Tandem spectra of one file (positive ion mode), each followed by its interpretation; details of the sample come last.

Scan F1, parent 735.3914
735.394  2418 precursor; 590.282  2830 C28H40N5O9+; 562.287  1533 C27H40N5O8+; 447.224  4817; 390.202  4160 C20H28N3O5+; 344.145  1115; 271.165  1165 C13H23N2O4+; 247.144  7944 C14H19N2O2+
243.170  1152 C12H23N2O3+; 219.149  10000 C13H19N2O+; 201.087  1061 C8H13N2O4+; 183.076  1427 C8H11N2O3+; 180.102  1128 C10H14NO2+; 146.118  1049 C7H16NO2+; 120.081  3315 C8H10N+; 116.071  4048 C5H10NO2+
86.097  3821 C5H12N+; 84.045  1375 C4H6NO+
ID: Likely formula C35H54N6O11 ([M+H]+, ion C35H55N6O11+). Class: Polypeptides. Confidence 0.94. RT 6.2 min.

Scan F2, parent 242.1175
242.118  6074 precursor; 225.112  739; 224.135  306; 224.112  1677; 211.096  328; 210.092  1133 C14H12NO+ (CH4O lost); 209.087  442; 206.126  301
200.107  10000 C13H14NO+ (C2H2O lost); 184.076  695 C12H10NO+ (C3H6O lost); 183.104  701; 182.097  1255 C13H12N+ (C2H4O2 lost); 168.081  771 C12H10N+ (C3H6O2 lost); 167.071  461; 165.091  1493 C10H13O2+ (C5H3N lost); 164.091  591
152.090  313; 147.080  896 C10H11O+ (C5H5NO lost)
ID: Likely formula C15H15NO2 ([M+H]+, ion C15H16NO2+). Confidence 0.91. RT 5.7 min.
Chance of each structure for C15H15NO2 [M+H]+: N-[4-(4-methoxyphenyl)phenyl]acetamide, COc1ccc(-c2ccc(NC(C)=O)cc2)cc1: 38% | none of these: 62%

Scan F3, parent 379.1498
379.149  10000 precursor; 351.155  2612 C17H23N2O6+ (CO lost); 319.128  999 C16H19N2O5+ (C2H4O2 lost); 309.144  606 C15H21N2O5+ (C3H2O2 lost); 305.113  634 C15H17N2O5+ (C3H6O2 lost); 304.118  411 C16H18NO5+ (C2H5NO2 lost); 303.133  324 C16H19N2O4+ (C2H4O3 lost); 301.118  680
291.134  5747 C15H19N2O4+ (C3H4O3 lost); 277.118  599 C14H17N2O4+; 273.123  2012 C15H17N2O3+; 259.108  1660 C14H15N2O3+; 254.102  833 C12H16NO5+; 249.123  772 C13H17N2O3+; 245.092  815 C13H13N2O3+; 241.097  1406 C14H13N2O2+
217.097  930 C12H13N2O2+; 86.097  537 C5H12N+
ID: Best ion formula, uncertain: C18H23N2O7+. Confidence 0.89. RT 5.9 min.

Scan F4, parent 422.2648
277.154  757 C15H21N2O3+; 277.118  815 C14H17N2O4+; 275.160  436 C12H23N2O5+; 249.160  3479 C14H21N2O2+; 249.123  1125 C13H17N2O3+; 243.134  1348 C11H19N2O4+; 217.097  3218 C12H13N2O2+; 215.139  10000 C10H19N2O3+
183.113  1040 C9H15N2O2+; 180.102  4441 C10H14NO2+; 170.117  2299 C9H16NO2+; 146.117  2773 C7H16NO2+; 141.102  658 C7H13N2O+; 138.091  363; 136.076  6743 C8H10NO+; 120.081  6890 C8H10N+
102.055  1265 C4H8NO2+; 86.097  7466 C5H12N+
ID: Likely formula C22H35N3O5 ([M+H]+, ion C22H36N3O5+). Confidence 0.97. RT 5.9 min.

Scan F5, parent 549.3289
374.244  318; 323.160  5386 C16H23N2O5+; 291.134  355; 289.176  1255 C13H25N2O5+; 263.139  403 C14H19N2O3+; 261.160  1112 C15H21N2O2+; 233.165  1731 C14H21N2O+; 227.175  2117 C12H23N2O2+
199.180  3491 C11H23N2O+; 176.092  10000 C7H14NO4+; 159.065  408 C7H11O4+; 158.081  707 C7H12NO3+; 144.066  2637 C6H10NO3+; 120.081  6353 C8H10N+; 116.071  1783 C5H10NO2+; 86.097  7979 C5H12N+
84.045  1001 C4H6NO+
ID: Likely formula C28H44N4O7 ([M+H]+, ion C28H45N4O7+). Class: Polypeptides. Confidence 0.99. RT 6.3 min.

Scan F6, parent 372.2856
259.201  439 C13H27N2O3+; 227.175  1548 C12H23N2O2+; 199.180  4958 C11H23N2O+; 146.117  1475 C7H16NO2+; 86.097  10000 C5H12N+
ID: Likely formula C19H37N3O4 ([M+H]+, ion C19H38N3O4+). Confidence 0.99. RT 6.0 min.

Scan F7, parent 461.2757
461.276  4036 precursor; 348.192  4971 C18H26N3O4+; 282.181  2366 C14H24N3O3+; 277.155  2788 C15H21N2O3+; 251.139  3215 C13H19N2O3+; 243.170  2477 C12H23N2O3+; 217.136  1774; 211.144  5034 C11H19N2O2+
183.149  5215 C10H19N2O+; 180.102  6553 C10H14NO2+; 169.097  8350 C8H13N2O2+; 157.134  1592 C8H17N2O+; 146.118  2239 C7H16NO2+; 141.102  7612 C7H13N2O+; 130.086  5957 C6H12NO2+; 120.081  9951 C8H10N+
116.071  1335 C5H10NO2+; 86.097  10000 C5H12N+
ID: Likely formula C24H36N4O5 ([M+H]+, ion C24H37N4O5+). Class: Polypeptides. Confidence 0.92. RT 5.8 min.
Chance of each structure for C24H36N4O5 [M+H]+: COC(=O)C(Cc1ccccc1)NC(=O)C(C)NC(=O)C1CCCN1C(=O)C(N)CC(C)C (in silico): 10% | CCC(C)C(N)C(=O)N1CCCC1C(=O)NC(C)C(=O)NC(Cc1ccccc1)C(=O)OC (in silico): 5% | none of these: 85%

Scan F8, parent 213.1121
199.096  5430 C10H15O4+ (CH2 lost); 181.086  5767 C10H13O3+ (CH4O lost); 163.075  9463 C10H11O2+ (CH6O2 lost); 155.070  6694 C8H11O3+ (C3H6O lost); 153.091  4829 C9H13O2+ (C2H4O2 lost); 135.080  10000 C9H11O+ (C2H6O3 lost); 127.075  2859 C7H11O2+ (C4H6O2 lost); 125.096  1742 C8H13O+ (C3H4O3 lost)
121.065  2416 C8H9O+ (C3H8O3 lost); 117.070  2065 C9H9+ (C2H8O4 lost); 111.081  4507 C7H11O+; 109.065  4282 C7H9O+; 107.086  5156 C8H11+; 95.050  1737 C6H7O+; 93.070  4614 C7H9+; 91.055  1687 C7H7+
79.055  1936 C6H7+; 75.045  3994 C3H7O2+
ID: The ion is C11H17O4+. Confidence 1.00. RT 6.4 min.

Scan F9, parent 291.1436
233.153  1969; 207.138  865; 191.143  686; 190.086  659; 189.127  563; 173.081  601 C8H13O4+; 155.070  1587 C8H11O3+; 151.075  1267 C9H11O2+
145.101  586 C11H13+; 131.086  525 C10H11+; 124.076  525; 119.070  6929 C5H11O3+; 111.081  504 C7H11O+; 107.086  520 C8H11+; 107.049  500 C7H7O+; 101.060  10000 C5H9O2+
95.086  615 C7H11+; 87.045  8853 C4H7O2+
ID: Likely formula C13H22O7 ([M+H]+, ion C13H23O7+). Confidence 0.98. RT 6.2 min.

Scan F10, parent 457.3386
312.228  964 C16H30N3O3+; 267.207  395; 259.202  2089 C13H27N2O3+; 245.186  3491 C12H25N2O3+; 213.160  4734 C11H21N2O2+; 199.144  2673 C10H19N2O2+; 185.165  5586 C10H21N2O+; 171.149  2725 C9H19N2O+
146.118  5073 C7H16NO2+; 136.076  321; 120.081  559 C8H10N+; 116.071  392; 86.097  10000 C5H12N+
ID: Likely formula C23H44N4O5 ([M+H]+, ion C23H45N4O5+). Confidence 0.98. RT 6.1 min.

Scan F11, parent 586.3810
312.228  3894 C16H30N3O3+; 275.160  1582 C12H23N2O5+; 267.207  839 C15H27N2O2+; 227.175  2003 C12H23N2O2+; 215.139  1555 C10H19N2O3+; 213.160  1116 C11H21N2O2+; 199.180  2834 C11H23N2O+; 199.144  7339 C10H19N2O2+
187.144  829 C9H19N2O2+; 185.165  1119 C10H21N2O+; 176.092  748 C7H14NO4+; 171.149  5449 C9H19N2O+; 162.076  3970 C6H12NO4+; 120.081  673 C8H10N+; 116.071  1837 C5H10NO2+; 102.055  1410 C4H8NO2+
86.097  10000 C5H12N+; 84.045  867 C4H6NO+
ID: Likely formula C28H51N5O8 ([M+H]+, ion C28H52N5O8+). Class: Carboxylic acids and derivatives. Confidence 0.96. RT 5.9 min.

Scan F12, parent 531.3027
273.108  5874 C11H17N2O6+; 271.165  1216 C13H23N2O4+; 259.202  1771 C13H27N2O3+; 255.097  4658 C11H15N2O5+; 245.113  3936 C10H17N2O5+; 243.134  1055 C11H19N2O4+; 241.082  1155 C10H13N2O5+; 227.102  2798 C10H15N2O4+
215.139  2800 C10H19N2O3+; 213.087  5010 C9H13N2O4+; 181.061  2971 C8H9N2O3+; 146.118  2954 C7H16NO2+; 120.081  988 C8H10N+; 116.071  4019 C5H10NO2+; 102.055  1334 C4H8NO2+; 98.060  1040 C5H8NO+
86.097  10000 C5H12N+; 84.045  1823 C4H6NO+
ID: Likely formula C24H42N4O9 ([M+H]+, ion C24H43N4O9+). Class: Polypeptides. Confidence 0.98. RT 6.1 min.

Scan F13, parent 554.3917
554.391  1247 precursor; 455.323  612 C23H43N4O5+ (C5H9NO lost); 409.281  1516 C21H37N4O4+; 381.286  1226 C20H37N4O3+; 342.239  619 C17H32N3O4+; 310.212  2113 C16H28N3O3+; 296.197  3250 C15H26N3O3+; 278.186  335
259.202  1460 C13H27N2O3+; 243.170  1364 C12H23N2O3+; 213.160  892 C11H21N2O2+; 197.128  10000 C10H17N2O2+; 185.165  1316 C10H21N2O+; 169.134  7329 C9H17N2O+; 146.118  1499 C7H16NO2+; 120.081  605 C8H10N+
98.060  380; 86.097  3625 C5H12N+
ID: Likely formula C28H51N5O6 ([M+H]+, ion C28H52N5O6+). Confidence 0.98. RT 6.4 min.

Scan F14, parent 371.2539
371.254  10000 precursor; 353.243  722 C19H33N2O4+ (H2O lost); 343.259  304 C18H35N2O4+ (CO lost); 339.228  415 C18H31N2O4+ (CH4O lost); 310.201  1763 C17H28NO4+ (C2H7NO lost); 292.190  223 C17H26NO3+ (C2H9NO2 lost); 282.206  524 C16H28NO3+ (C3H7NO2 lost); 278.175  1472 C16H24NO3+ (C3H11NO2 lost)
250.180  378 C15H24NO2+; 120.081  388 C8H10N+; 119.086  222 C9H11+; 113.060  240 C6H9O2+; 109.065  262 C7H9O+; 105.070  233 C8H9+; 93.070  264 C7H9+; 86.097  787 C5H12N+
81.070  245 C6H9+; 81.034  228 C5H5O+
ID: The ion is C19H35N2O5+. Confidence 0.94. RT 5.9 min.

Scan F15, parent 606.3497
404.218  4187 C21H30N3O5+; 328.187  1334 C15H26N3O5+; 291.134  946 C15H19N2O4+; 263.139  1213 C14H19N2O3+; 261.160  5181 C15H21N2O2+; 257.149  977 C12H21N2O4+; 239.139  976 C12H19N2O3+; 233.165  5835 C14H21N2O+
229.155  1991 C11H21N2O3+; 211.144  2064 C11H19N2O2+; 201.123  723 C9H17N2O3+; 197.128  909 C10H17N2O2+; 176.092  906 C7H14NO4+; 144.066  706 C6H10NO3+; 120.081  6685 C8H10N+; 116.071  6396 C5H10NO2+
86.097  10000 C5H12N+; 84.045  2084 C4H6NO+
ID: Likely formula C30H47N5O8 ([M+H]+, ion C30H48N5O8+). Confidence 0.92. RT 6.0 min.

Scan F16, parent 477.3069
298.212  959 C15H28N3O3+; 261.160  378; 251.139  4365 C13H19N2O3+; 233.165  619 C14H21N2O+; 227.175  3657 C12H23N2O2+; 199.181  6240 C11H23N2O+; 191.119  591 C11H15N2O+; 180.102  7070 C10H14NO2+
146.117  591 C7H16NO2+; 120.081  4021 C8H10N+; 116.071  397; 109.065  381; 95.050  371; 86.097  10000 C5H12N+; 85.065  770 C5H9O+; 84.081  347
84.045  361; 81.070  349
ID: Likely formula C25H40N4O5 ([M+H]+, ion C25H41N4O5+). Class: Polypeptides. Confidence 0.98. RT 6.2 min.

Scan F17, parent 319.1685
174.058  701 C7H12NO2S+; 146.117  10000 C7H16NO2+; 146.063  2299 C6H12NOS+; 104.053  3823 C4H10NS+; 98.060  1763 C5H8NO+; 86.097  9683 C5H12N+
ID: Likely formula C14H26N2O4S ([M+H]+, ion C14H27N2O4S+). Class: Carboxylic acids and derivatives. Confidence 0.98. RT 6.3 min.
Chance of each structure for C14H26N2O4S [M+H]+: COC(=O)C(CC(C)C)NC(=O)C(CCSC)NC(C)=O (in silico): 20% | none of these: 80%

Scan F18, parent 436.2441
305.149  1846 C16H21N2O4+; 293.186  475 C16H25N2O3+; 291.134  366; 257.149  3374 C12H21N2O4+; 245.129  674 C14H17N2O2+; 231.113  452 C13H15N2O2+; 229.155  7222 C11H21N2O3+; 197.128  1682 C10H17N2O2+
184.133  1154 C10H18NO2+; 180.102  3640 C10H14NO2+; 176.092  310; 144.066  367; 120.081  3120 C8H10N+; 116.071  4504 C5H10NO2+; 98.060  592 C5H8NO+; 86.097  10000 C5H12N+
84.045  1370 C4H6NO+
ID: Likely formula C22H33N3O6 ([M+H]+, ion C22H34N3O6+). Confidence 0.95. RT 5.8 min.

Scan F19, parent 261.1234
261.122  4204 precursor; 233.115  542; 229.097  5713 C13H13N2O2+ (CH4O lost); 201.103  2942 C12H13N2O+ (C2H4O2 lost); 149.096  622 C10H13O+; 147.055  2300 C8H7N2O+; 145.101  481 C11H13+; 131.086  462 C10H11+
123.081  881 C8H11O+; 121.101  515 C9H13+; 115.076  10000 C6H11O2+; 109.065  674 C7H9O+; 107.086  864 C8H11+; 105.070  513 C8H9+; 93.070  457 C7H9+; 91.055  457 C7H7+
83.050  527 C5H7O+; 81.071  451 C6H9+
ID: Likely formula C14H16N2O3 ([M+H]+, ion C14H17N2O3+). Confidence 0.91. RT 6.3 min.
Chance of each structure for C14H16N2O3 [M+H]+: COC(=O)CCCCn1cnc2ccccc2c1=O (in silico): 13% | none of these: 87%

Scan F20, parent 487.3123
342.203  980 C16H28N3O5+; 297.181  386; 259.201  3525 C13H27N2O3+; 245.186  447 C12H25N2O3+; 243.170  1247 C12H23N2O3+; 243.134  1923 C11H19N2O4+; 229.118  10000 C10H17N2O4+; 215.139  3872 C10H19N2O3+
201.123  5781 C9H17N2O3+; 183.149  410 C10H19N2O+; 183.113  964 C9H15N2O2+; 170.117  468 C9H16NO2+; 169.097  6094 C8H13N2O2+; 156.102  673 C8H14NO2+; 146.117  4668 C7H16NO2+; 104.053  376
102.055  615 C4H8NO2+; 86.097  9316 C5H12N+
ID: Likely formula C23H42N4O7 ([M+H]+, ion C23H43N4O7+). Class: Polypeptides. Confidence 0.94. RT 6.1 min.

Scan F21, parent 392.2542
247.144  1359 C14H19N2O2+; 219.149  5479 C13H19N2O+; 213.160  729 C11H21N2O2+; 185.165  2378 C10H21N2O+; 180.102  2216 C10H14NO2+; 146.117  2054 C7H16NO2+; 120.081  10000 C8H10N+; 86.097  4143 C5H12N+
ID: Likely formula C21H33N3O4 ([M+H]+, ion C21H34N3O4+). Class: Polypeptides. Confidence 0.99. RT 6.2 min.

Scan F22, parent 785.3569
491.199  2422; 459.227  1277; 362.156  1017; 360.159  4453 C15H26N3O5S+; 261.090  6519 C10H17N2O4S+; 233.095  3206; 231.116  6880; 229.118  1868 C10H17N2O4+
203.121  10000 C9H19N2OS+; 201.123  3826 C9H17N2O3+; 201.069  2739; 196.097  2532 C10H14NO3+; 179.070  1052 C10H11O3+; 158.100  4099 C8H16NS+; 136.076  926 C8H10NO+; 116.071  976 C5H10NO2+
104.053  5000 C4H10NS+; 86.097  2976 C5H12N+
ID: Likely formula C35H56N6O10S2 ([M+H]+, ion C35H57N6O10S2+). Class: Carboxylic acids and derivatives. Confidence 0.98. RT 6.1 min.

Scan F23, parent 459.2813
314.170  709 C14H24N3O5+; 259.202  2404 C13H27N2O3+; 245.186  652 C12H25N2O3+; 233.149  949 C10H21N2O4+; 215.139  1248 C10H19N2O3+; 201.123  689 C9H17N2O3+; 201.087  5234 C8H13N2O4+; 199.180  1064 C11H23N2O+
187.144  1539 C9H19N2O2+; 183.113  457 C9H15N2O2+; 173.128  1111 C8H17N2O2+; 173.092  3145 C7H13N2O3+; 146.118  4485 C7H16NO2+; 141.066  3254 C6H9N2O2+; 124.040  530 C6H6NO2+; 116.071  679 C5H10NO2+
86.097  10000 C5H12N+; 84.045  735 C4H6NO+
ID: Likely formula C21H38N4O7 ([M+H]+, ion C21H39N4O7+). Confidence 0.94. RT 5.7 min.

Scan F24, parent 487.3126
342.201  1045; 324.192  1124 C16H26N3O4+; 275.160  947 C12H23N2O5+; 245.186  4224 C12H25N2O3+; 243.134  6133 C11H19N2O4+; 225.123  3960 C11H17N2O3+; 215.139  10000 C10H19N2O3+; 211.144  668 C11H19N2O2+
201.123  1073 C9H17N2O3+; 197.128  4709 C10H17N2O2+; 185.165  1237 C10H21N2O+; 183.113  2693 C9H15N2O2+; 170.117  1725 C9H16NO2+; 146.118  5952 C7H16NO2+; 116.071  2627 C5H10NO2+; 98.060  826 C5H8NO+
86.097  7378 C5H12N+; 84.045  1045 C4H6NO+
ID: Likely formula C23H42N4O7 ([M+H]+, ion C23H43N4O7+). Confidence 0.92. RT 5.7 min.

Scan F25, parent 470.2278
291.134  1385 C15H19N2O4+; 273.123  2727 C15H17N2O3+; 263.139  6484 C14H19N2O3+; 245.129  7944 C14H17N2O2+; 244.174  759; 243.170  889 C12H23N2O3+; 231.113  2457 C13H15N2O2+; 218.118  1542 C13H16NO2+
186.091  3345 C12H12NO+; 180.102  4226 C10H14NO2+; 130.086  481 C6H12NO2+; 121.065  417 C8H9O+; 120.081  10000 C8H10N+; 116.071  2771 C5H10NO2+; 98.060  2517 C5H8NO+; 95.050  417 C6H7O+
86.097  2047 C5H12N+; 84.045  1332 C4H6NO+
ID: Likely formula C25H31N3O6 ([M+H]+, ion C25H32N3O6+). Class: Polypeptides. Confidence 0.99. RT 6.4 min.
Chance of each structure for C25H31N3O6 [M+H]+: COC(=O)CCC(N)C(=O)NC(Cc1ccccc1)C(=O)NC(Cc1ccccc1)C(=O)OC (in silico): 12% | none of these: 88%

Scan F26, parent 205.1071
187.112  573; 163.112  335; 159.117  719; 159.081  549; 149.060  722; 145.101  1453; 145.065  803; 131.086  1310
131.049  418; 121.065  349; 119.071  4590 C5H11O3+ (C4H6O2 lost); 117.070  801; 105.070  646 C8H9+; 105.055  693 C4H9O3+; 101.060  8999 C5H9O2+; 93.070  357
91.055  538 C7H7+; 87.045  10000 C4H7O2+
ID: Likely formula C9H16O5 ([M+H]+, ion C9H17O5+). Confidence 0.95. RT 6.1 min.

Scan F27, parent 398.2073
363.180  808; 345.169  1220 C18H23N3O4+•; 303.159  878 C18H23O4+ (C4H5N3 lost); 219.114  592 C12H15N2O2+; 191.118  3088 C11H15N2O+; 180.102  4304 C10H14NO2+; 120.081  10000 C8H10N+; 86.097  519 C5H12N+
ID: Likely formula C22H27N3O4 ([M+H]+, ion C22H28N3O4+). Class: Polypeptides. Confidence 0.98. RT 5.9 min.
Chance of each structure for C22H27N3O4 [M+H]+: COC(=O)C(Cc1ccccc1)NC(=O)C(Cc1ccccc1)NC(=O)C(C)N (in silico): 16% | COC(=O)C(Cc1ccccc1)NC(=O)C(C)NC(=O)C(N)Cc1ccccc1 (in silico): 5% | none of these: 79%

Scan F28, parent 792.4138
792.415  1022 precursor; 775.385  738; 647.304  3076 C30H43N6O10+; 619.309  839 C29H43N6O9+; 504.245  3970; 476.251  971; 390.202  4536 C20H28N3O5+; 271.165  1578 C13H23N2O4+
258.108  1882 C10H16N3O5+; 247.144  8477 C14H19N2O2+; 240.098  1434 C10H14N3O4+; 230.113  1102 C9H16N3O4+; 219.149  10000 C13H19N2O+; 213.087  696 C9H13N2O4+; 120.081  814 C8H10N+; 116.071  2629 C5H10NO2+
86.097  1648 C5H12N+; 84.045  1299 C4H6NO+
ID: Likely formula C37H57N7O12 ([M+H]+, ion C37H58N7O12+). Confidence 0.92. RT 6.0 min.

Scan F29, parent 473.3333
328.223  704 C16H30N3O4+; 310.212  462 C16H28N3O3+; 259.202  4858 C13H27N2O3+; 215.139  5264 C10H19N2O3+; 199.180  526 C11H23N2O+; 197.128  682 C10H17N2O2+; 187.144  9932 C9H19N2O2+; 146.118  4434 C7H16NO2+
143.118  416 C7H15N2O+; 142.123  627 C8H16NO+; 101.071  964 C4H9N2O+; 86.097  10000 C5H12N+; 84.045  361
ID: Likely formula C23H44N4O6 ([M+H]+, ion C23H45N4O6+). Class: Polypeptides. Confidence 0.99. RT 6.2 min.
Chance of each structure for C23H44N4O6 [M+H]+: COC(=O)C(CC(C)C)NC(=O)C(CC(C)C)NC(=O)C(CC(C)C)NC(=O)C(N)C(C)O (in silico): 10% | none of these: 90%

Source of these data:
Source given for the study: environmental samples
MS platform: Q Exactive
Study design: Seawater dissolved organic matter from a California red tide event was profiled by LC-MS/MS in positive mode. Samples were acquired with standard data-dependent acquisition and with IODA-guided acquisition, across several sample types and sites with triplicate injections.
Material: seawater dissolved organic matter
Method: IODA acquisition, positive mode
Study: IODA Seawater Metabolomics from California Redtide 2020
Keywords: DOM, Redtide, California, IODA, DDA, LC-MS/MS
